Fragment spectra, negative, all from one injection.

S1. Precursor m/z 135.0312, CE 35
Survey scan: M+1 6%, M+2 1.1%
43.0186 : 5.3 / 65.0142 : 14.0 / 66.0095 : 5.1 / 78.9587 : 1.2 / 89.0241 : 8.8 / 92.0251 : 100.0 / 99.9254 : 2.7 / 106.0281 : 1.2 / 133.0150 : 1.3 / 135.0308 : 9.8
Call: Ion formula C5H3N4O-; adduct and structure open. Class: Imidazopyrimidines. Observed at 1.7 min.
Peak assignments: m/z 65.0142 C3HN2- (C2H2N2O lost); m/z 92.0251 C4H2N3- (HNCO lost); m/z 135.0308 C5H3N4O- (precursor)

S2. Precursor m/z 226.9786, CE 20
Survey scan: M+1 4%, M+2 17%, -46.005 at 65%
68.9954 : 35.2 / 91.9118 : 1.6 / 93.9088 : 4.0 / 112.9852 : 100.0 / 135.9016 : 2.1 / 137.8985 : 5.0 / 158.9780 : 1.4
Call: Ion formula C4HF6O4-; adduct and structure open. Class: Carboxylic acids and derivatives. Another ion of the same compound would help confirm this. Observed at 2.0 min.
Peak assignments: m/z 68.9954 CF3-; m/z 112.9852 C2F3O2-

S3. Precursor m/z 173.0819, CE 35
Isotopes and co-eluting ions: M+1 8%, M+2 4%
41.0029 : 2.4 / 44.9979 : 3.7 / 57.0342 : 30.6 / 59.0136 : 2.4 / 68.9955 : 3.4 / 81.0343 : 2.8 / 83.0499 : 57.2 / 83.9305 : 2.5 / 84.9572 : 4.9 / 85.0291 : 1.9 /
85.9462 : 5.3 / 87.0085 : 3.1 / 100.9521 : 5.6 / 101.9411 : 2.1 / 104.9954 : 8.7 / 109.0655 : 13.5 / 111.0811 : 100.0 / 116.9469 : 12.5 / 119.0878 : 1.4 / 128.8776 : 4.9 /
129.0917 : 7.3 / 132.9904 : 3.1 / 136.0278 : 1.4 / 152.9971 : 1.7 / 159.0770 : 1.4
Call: Ion C8H13O4-, likely [M-H]- of C8H14O4; structure open. Class: Fatty Acyls. Observed at 10.7 min.
Peak assignments: m/z 57.0342 C3H5O-; m/z 83.0499 C5H7O- (C3H6O3 lost); m/z 109.0655 C7H9O- (CH2O2 + H2O lost); m/z 111.0811 C7H11O- (CH2O3 lost); m/z 129.0917 C7H13O2- (CO2 lost)
Ranked candidates for C8H14O4 [M-H]-: Suberic acid, O=C(O)CCCCCCC(=O)O, p=30%; 2-Ethyladipic acid, CCC(CCCC(=O)O)C(=O)O, p=4%; not listed, p=66%

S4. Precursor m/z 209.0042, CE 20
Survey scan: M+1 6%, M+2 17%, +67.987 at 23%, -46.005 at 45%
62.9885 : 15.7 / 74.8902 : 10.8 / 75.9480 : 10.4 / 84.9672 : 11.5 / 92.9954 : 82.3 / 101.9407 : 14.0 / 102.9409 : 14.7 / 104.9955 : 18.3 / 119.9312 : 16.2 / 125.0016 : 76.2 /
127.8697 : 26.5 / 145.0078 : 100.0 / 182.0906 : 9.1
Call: Ion formula C5H3F6O2-; adduct and structure open. Observed at 10.7 min.
Peak assignments: m/z 62.9885 CFO2-; m/z 92.9954 C3F3-; m/z 104.9955 C4F3-; m/z 125.0016 C4HF4- (CH2F2O2 lost); m/z 145.0078 C4H2F5- (CHFO2 lost)

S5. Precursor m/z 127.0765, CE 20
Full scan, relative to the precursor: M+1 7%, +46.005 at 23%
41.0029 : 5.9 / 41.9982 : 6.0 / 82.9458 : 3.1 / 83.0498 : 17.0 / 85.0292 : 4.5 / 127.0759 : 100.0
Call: Ion C7H11O2-, likely [M-H]- of C7H12O2; structure open. Observed at 10.9 min.
Peak assignments: m/z 41.0029 C2HO- (C5H10O lost); m/z 83.0498 C5H7O- (C2H4O lost); m/z 85.0292 C4H5O2- (C3H6 lost); m/z 127.0759 C7H11O2- (precursor)
Ranked candidates for C7H12O2 [M-H]-: Cyclohexanecarboxylic acid, O=C(O)C1CCCCC1, p=17%; 2,2-dimethyl-4-pentenoic acid, C=CCC(C)(C)C(=O)O, p=10%; 2-(2-methylcyclobutyl)acetic acid, CC1CCC1CC(=O)O, p=9%; 1,3-dimethylcyclobutane-1-carboxylic acid, CC1CC(C)(C(=O)O)C1, p=4%; not listed, p=60%

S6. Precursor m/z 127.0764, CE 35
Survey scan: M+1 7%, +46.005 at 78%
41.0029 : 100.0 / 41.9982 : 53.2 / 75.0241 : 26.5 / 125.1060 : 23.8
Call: Ion formula C7H11O2-; adduct and structure open. Observed at 11.0 min.
Peak assignments: m/z 41.0029 C2HO- (C5H10O lost)
Ranked candidates for C7H12O2 [M-H]-: 2-heptenoic acid, CCCCC=CC(=O)O, p=28%; not listed, p=72%

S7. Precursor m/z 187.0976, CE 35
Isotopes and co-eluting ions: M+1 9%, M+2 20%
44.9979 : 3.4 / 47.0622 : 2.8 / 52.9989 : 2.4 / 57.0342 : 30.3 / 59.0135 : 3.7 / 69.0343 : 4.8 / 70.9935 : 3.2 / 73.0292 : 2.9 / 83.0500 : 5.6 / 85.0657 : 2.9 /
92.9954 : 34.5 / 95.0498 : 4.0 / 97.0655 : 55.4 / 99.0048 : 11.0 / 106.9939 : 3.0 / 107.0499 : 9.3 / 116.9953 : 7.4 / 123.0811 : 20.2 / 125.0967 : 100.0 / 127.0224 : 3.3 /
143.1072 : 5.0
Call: Ion C9H15O4-, likely [M-H]- of C9H16O4; structure open. Class: Fatty Acyls. Observed at 11.1 min.
Peak assignments: m/z 57.0342 C3H5O-; m/z 69.0343 C4H5O-; m/z 83.0500 C5H7O-; m/z 95.0498 C6H7O- (C3H8O3 lost); m/z 97.0655 C6H9O- (C3H6O3 lost); m/z 107.0499 C7H7O- (C2H8O3 lost); m/z 123.0811 C8H11O- (CH2O2 + H2O lost); m/z 125.0967 C8H13O- (CH2O3 lost); m/z 143.1072 C8H15O2- (CO2 lost)
Ranked candidates for C9H16O4 [M-H]-: Azelaic acid, O=C(O)CCCCCCCC(=O)O, p=30%; 3,4-dimethylheptanedioic acid, CC(CCC(=O)O)C(C)CC(=O)O, p=13%; 4-methyloctanedioic acid, CC(CCCC(=O)O)CCC(=O)O, p=7%; not listed, p=50%

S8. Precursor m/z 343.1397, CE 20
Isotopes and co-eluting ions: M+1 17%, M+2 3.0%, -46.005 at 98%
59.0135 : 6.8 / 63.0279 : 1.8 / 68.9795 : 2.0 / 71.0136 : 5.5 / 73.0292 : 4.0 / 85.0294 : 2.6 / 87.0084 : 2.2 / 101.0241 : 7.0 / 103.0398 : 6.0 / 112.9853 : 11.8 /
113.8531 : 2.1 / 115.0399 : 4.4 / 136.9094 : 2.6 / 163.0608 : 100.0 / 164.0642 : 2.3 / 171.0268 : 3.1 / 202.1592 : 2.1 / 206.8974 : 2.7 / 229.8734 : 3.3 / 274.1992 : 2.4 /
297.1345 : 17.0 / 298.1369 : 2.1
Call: Ion formula C16H23O8-; adduct and structure open. Observed at 11.1 min.
Peak assignments: m/z 59.0135 C2H3O2-; m/z 71.0136 C3H3O2-; m/z 101.0241 C4H5O3-; m/z 103.0398 C4H7O3-; m/z 115.0399 C5H7O3-; m/z 163.0608 C6H11O5-

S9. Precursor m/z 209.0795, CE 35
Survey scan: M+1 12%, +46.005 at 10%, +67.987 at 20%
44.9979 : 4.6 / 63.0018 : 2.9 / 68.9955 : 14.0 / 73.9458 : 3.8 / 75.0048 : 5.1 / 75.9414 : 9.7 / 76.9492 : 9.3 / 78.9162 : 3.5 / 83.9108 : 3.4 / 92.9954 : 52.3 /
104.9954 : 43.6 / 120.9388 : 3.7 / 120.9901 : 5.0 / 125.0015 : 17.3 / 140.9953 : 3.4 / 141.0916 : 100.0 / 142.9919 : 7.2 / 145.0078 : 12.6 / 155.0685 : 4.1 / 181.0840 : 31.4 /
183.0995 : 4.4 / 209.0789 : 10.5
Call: Ion formula C9H14NaO4-; adduct and structure open. Another ion of the same compound would help confirm this. Observed at 11.2 min.
Peak assignments: m/z 44.9979 CHO2-; m/z 68.9955 CH2NaO2-; m/z 92.9954 C3H2NaO2-; m/z 104.9954 C4H2NaO2-; m/z 120.9901 C4H2NaO3- (C5H12O lost); m/z 141.0916 C8H13O2- (CHNaO2 lost); m/z 155.0685 C6H12NaO3- (C3H2O lost); m/z 181.0840 C8H14NaO3- (CO lost); m/z 209.0789 C9H14NaO4- (precursor)

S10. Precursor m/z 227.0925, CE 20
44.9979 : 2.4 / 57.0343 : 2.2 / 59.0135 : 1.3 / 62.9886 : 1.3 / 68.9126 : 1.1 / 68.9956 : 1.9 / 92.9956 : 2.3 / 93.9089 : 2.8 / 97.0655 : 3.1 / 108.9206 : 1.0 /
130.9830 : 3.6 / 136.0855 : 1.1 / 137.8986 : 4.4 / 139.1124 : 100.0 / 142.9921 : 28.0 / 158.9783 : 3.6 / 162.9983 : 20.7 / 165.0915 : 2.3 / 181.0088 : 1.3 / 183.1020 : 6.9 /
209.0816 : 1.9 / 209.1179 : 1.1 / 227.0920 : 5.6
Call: Ion C11H15O5-, likely [M-H]- of C11H16O5; structure open. Observed at 11.3 min.
Peak assignments: m/z 139.1124 C9H15O- (C2O4 lost); m/z 183.1020 C10H15O3- (CO2 lost); m/z 227.0920 C11H15O5- (precursor)
Ranked candidates for C11H16O5 [M-H]-: CC1=CC(=O)OC1(O)CCC(C)CC(=O)O, p=7%; not listed, p=93%

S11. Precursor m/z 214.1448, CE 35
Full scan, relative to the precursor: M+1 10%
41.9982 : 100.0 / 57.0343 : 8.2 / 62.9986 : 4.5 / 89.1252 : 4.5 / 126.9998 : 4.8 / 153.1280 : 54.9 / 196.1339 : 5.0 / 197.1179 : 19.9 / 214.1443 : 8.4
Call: Ion C11H20NO3-, likely [M-H]- of C11H21NO3; structure open. Class: Fatty Acyls. Observed at 11.4 min.
Peak assignments: m/z 41.9982 CNO-; m/z 57.0343 C3H5O-; m/z 153.1280 C10H17O- (CH3NO2 lost); m/z 196.1339 C11H18NO2- (H2O lost); m/z 197.1179 C11H17O3- (NH3 lost); m/z 214.1443 C11H20NO3- (precursor)
Ranked candidates for C11H21NO3 [M-H]-: 11-amino-11-oxoundecanoic acid, NC(=O)CCCCCCCCCC(=O)O (in silico), p=15%; N-hydroxy-10-oxoundecanamide, CC(=O)CCCCCCCCC(=O)NO, p=4%; not listed, p=81%

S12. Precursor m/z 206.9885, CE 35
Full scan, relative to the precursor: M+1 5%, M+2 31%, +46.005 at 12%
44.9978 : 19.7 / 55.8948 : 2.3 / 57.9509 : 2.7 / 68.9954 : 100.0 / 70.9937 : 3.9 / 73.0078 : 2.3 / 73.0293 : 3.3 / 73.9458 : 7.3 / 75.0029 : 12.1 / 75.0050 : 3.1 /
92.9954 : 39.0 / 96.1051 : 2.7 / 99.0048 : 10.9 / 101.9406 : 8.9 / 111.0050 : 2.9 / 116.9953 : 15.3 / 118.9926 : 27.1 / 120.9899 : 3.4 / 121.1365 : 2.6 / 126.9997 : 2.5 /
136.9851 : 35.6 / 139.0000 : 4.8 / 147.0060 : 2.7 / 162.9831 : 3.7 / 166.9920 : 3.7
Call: Ion formula C5HF6O2-; adduct and structure open. Observed at 11.7 min.
Peak assignments: m/z 44.9978 CHO2-; m/z 68.9954 CF3-; m/z 92.9954 C3F3-; m/z 99.0048 C5HF2-; m/z 116.9953 C5F3- (HF3O2 lost); m/z 118.9926 C2F5- (C3HFO2 lost); m/z 136.9851 C4F3O2- (CHF3 lost)

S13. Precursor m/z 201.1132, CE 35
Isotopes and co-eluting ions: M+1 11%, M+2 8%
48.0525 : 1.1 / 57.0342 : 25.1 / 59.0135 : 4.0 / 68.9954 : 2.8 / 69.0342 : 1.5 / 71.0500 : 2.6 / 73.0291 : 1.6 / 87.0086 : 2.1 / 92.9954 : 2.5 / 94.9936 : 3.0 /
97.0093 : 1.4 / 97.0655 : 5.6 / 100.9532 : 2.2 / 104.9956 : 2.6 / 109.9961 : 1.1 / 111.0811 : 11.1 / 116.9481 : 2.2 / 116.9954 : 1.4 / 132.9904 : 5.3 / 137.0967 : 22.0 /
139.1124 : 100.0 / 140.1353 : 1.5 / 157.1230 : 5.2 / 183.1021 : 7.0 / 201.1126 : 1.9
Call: Ion C10H17O4-, likely [M-H]- of C10H18O4; structure open. Class: Fatty Acyls. Observed at 11.7 min.
Peak assignments: m/z 57.0342 C3H5O-; m/z 59.0135 C2H3O2-; m/z 97.0655 C6H9O-; m/z 111.0811 C7H11O- (C3H6O3 lost); m/z 137.0967 C9H13O- (CH2O2 + H2O lost); m/z 139.1124 C9H15O- (CH2O3 lost); m/z 157.1230 C9H17O2- (CO2 lost); m/z 183.1021 C10H15O3- (H2O lost); m/z 201.1126 C10H17O4- (precursor)

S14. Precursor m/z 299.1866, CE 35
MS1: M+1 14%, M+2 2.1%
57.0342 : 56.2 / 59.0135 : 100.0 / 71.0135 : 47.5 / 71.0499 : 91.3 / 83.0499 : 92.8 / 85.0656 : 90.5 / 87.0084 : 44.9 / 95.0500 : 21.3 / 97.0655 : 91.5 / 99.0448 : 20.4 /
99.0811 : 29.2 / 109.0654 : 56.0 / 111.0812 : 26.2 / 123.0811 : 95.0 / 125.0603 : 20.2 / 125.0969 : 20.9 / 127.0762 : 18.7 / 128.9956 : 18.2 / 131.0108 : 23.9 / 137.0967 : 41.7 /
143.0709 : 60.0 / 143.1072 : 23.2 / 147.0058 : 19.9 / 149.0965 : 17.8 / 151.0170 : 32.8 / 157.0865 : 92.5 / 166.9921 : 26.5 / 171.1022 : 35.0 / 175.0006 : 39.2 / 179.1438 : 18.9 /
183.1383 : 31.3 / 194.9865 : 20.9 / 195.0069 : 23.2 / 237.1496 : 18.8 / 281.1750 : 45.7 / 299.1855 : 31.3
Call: Ion C16H27O5-, likely [M-H]- of C16H28O5; structure open. Observed at 11.8 min.
Peak assignments: m/z 57.0342 C3H5O-; m/z 59.0135 C2H3O2-; m/z 71.0135 C3H3O2-; m/z 71.0499 C4H7O-; m/z 83.0499 C5H7O-; m/z 85.0656 C5H9O-; m/z 87.0084 C3H3O3-; m/z 95.0500 C6H7O-; m/z 97.0655 C6H9O-; m/z 99.0448 C5H7O2-; m/z 99.0811 C6H11O-; m/z 109.0654 C7H9O-; m/z 111.0812 C7H11O-; m/z 123.0811 C8H11O-; m/z 125.0603 C7H9O2-; m/z 125.0969 C8H13O-; m/z 127.0762 C7H11O2-; m/z 137.0967 C9H13O-; m/z 143.0709 C7H11O3-; m/z 143.1072 C8H15O2-; m/z 149.0965 C10H13O-; m/z 157.0865 C8H13O3-; m/z 171.1022 C9H15O3-; m/z 179.1438 C12H19O-; m/z 183.1383 C11H19O2-; m/z 237.1496 C14H21O3- (C2H6O2 lost); m/z 281.1750 C16H25O4- (H2O lost); m/z 299.1855 C16H27O5- (precursor)

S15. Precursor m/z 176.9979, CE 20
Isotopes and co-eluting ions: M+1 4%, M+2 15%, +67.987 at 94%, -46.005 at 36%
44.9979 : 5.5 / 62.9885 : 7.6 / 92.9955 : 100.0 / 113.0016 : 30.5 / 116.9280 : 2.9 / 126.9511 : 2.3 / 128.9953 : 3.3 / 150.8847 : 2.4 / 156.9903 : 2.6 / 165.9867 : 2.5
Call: Ion formula C4H2F5O2-; adduct and structure open. Observed at 12.0 min.
Peak assignments: m/z 44.9979 CHO2-; m/z 62.9885 CFO2-; m/z 92.9955 C3F3- (CH2F2O2 lost); m/z 113.0016 C3HF4- (CHFO2 lost)

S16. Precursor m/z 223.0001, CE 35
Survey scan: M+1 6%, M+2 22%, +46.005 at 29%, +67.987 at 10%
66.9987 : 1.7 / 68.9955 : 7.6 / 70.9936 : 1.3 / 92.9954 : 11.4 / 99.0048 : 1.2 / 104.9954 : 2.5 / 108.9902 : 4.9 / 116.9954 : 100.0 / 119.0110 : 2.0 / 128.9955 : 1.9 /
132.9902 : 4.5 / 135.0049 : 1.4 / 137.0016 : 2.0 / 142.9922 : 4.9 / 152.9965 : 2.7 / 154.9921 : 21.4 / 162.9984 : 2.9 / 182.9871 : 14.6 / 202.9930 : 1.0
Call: Ion C6H2F7O-, likely [M-H]- of C6H3F7O; structure open. Observed at 12.4 min.
Peak assignments: m/z 68.9955 CF3-; m/z 92.9954 C3F3-; m/z 108.9902 C3F3O-; m/z 116.9954 C5F3-; m/z 142.9922 C4F5- (C2H2F2O lost); m/z 154.9921 C5F5- (CH2F2O lost)

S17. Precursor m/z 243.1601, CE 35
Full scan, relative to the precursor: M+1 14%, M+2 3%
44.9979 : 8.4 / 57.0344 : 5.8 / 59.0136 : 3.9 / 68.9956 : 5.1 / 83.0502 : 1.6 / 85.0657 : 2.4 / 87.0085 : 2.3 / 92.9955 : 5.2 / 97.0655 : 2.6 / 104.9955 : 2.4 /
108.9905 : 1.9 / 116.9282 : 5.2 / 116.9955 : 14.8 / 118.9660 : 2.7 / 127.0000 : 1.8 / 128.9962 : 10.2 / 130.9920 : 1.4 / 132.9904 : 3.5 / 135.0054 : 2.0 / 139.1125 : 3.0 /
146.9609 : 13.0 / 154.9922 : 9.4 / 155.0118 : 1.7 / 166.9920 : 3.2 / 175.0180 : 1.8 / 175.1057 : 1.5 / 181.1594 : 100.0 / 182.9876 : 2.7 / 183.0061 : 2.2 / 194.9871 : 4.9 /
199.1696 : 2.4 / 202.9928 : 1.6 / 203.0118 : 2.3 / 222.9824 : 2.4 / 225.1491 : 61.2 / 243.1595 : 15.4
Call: Ion C13H23O4-, likely [M-H]- of C13H24O4; structure open. Class: Fatty Acyls. Observed at 12.8 min.
Peak assignments: m/z 44.9979 CHO2-; m/z 57.0344 C3H5O-; m/z 181.1594 C12H21O- (CH2O3 lost); m/z 225.1491 C13H21O3- (H2O lost); m/z 243.1595 C13H23O4- (precursor)
Ranked candidates for C13H24O4 [M-H]-: Brassylic acid, O=C(O)CCCCCCCCCCCC(=O)O, p=14%; not listed, p=86%

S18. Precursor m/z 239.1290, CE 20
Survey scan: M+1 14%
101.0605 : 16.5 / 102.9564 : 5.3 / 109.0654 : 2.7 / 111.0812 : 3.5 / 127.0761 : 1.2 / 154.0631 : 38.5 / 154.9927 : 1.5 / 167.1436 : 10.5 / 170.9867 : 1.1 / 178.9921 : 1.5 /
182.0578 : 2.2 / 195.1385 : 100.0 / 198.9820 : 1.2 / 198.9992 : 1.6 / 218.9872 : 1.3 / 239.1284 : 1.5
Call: Ion C13H19O4-, likely [M-H]- of C13H20O4; structure open. Observed at 13.4 min.
Peak assignments: m/z 101.0605 C5H9O2-; m/z 154.0631 C8H10O3-•; m/z 167.1436 C11H19O- (C2O3 lost); m/z 195.1385 C12H19O2- (CO2 lost); m/z 239.1284 C13H19O4- (precursor)
Ranked candidates for C13H20O4 [M-H]-: CC(C)CC(=O)C1=C(O)C(CC(C)C)OC1=O, p=7%; CC(C)(C)C(=O)C1(O)OC(=O)C=C1C(C)(C)C (in silico), p=7%; not listed, p=86%

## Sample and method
Species: Homo sapiens
Mass spectrometer: Thermo Orbitrap Fusion Lumos Tribrid
Study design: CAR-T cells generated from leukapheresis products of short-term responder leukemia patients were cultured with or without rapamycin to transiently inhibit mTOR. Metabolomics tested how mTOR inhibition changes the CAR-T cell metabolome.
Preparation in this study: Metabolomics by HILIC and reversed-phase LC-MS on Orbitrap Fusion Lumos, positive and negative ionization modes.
Method: reversed-phase negative mode
Health: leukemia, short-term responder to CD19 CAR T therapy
Treatment: rapamycin (mTOR inhibitor)
Material: CAR-T cells
Title: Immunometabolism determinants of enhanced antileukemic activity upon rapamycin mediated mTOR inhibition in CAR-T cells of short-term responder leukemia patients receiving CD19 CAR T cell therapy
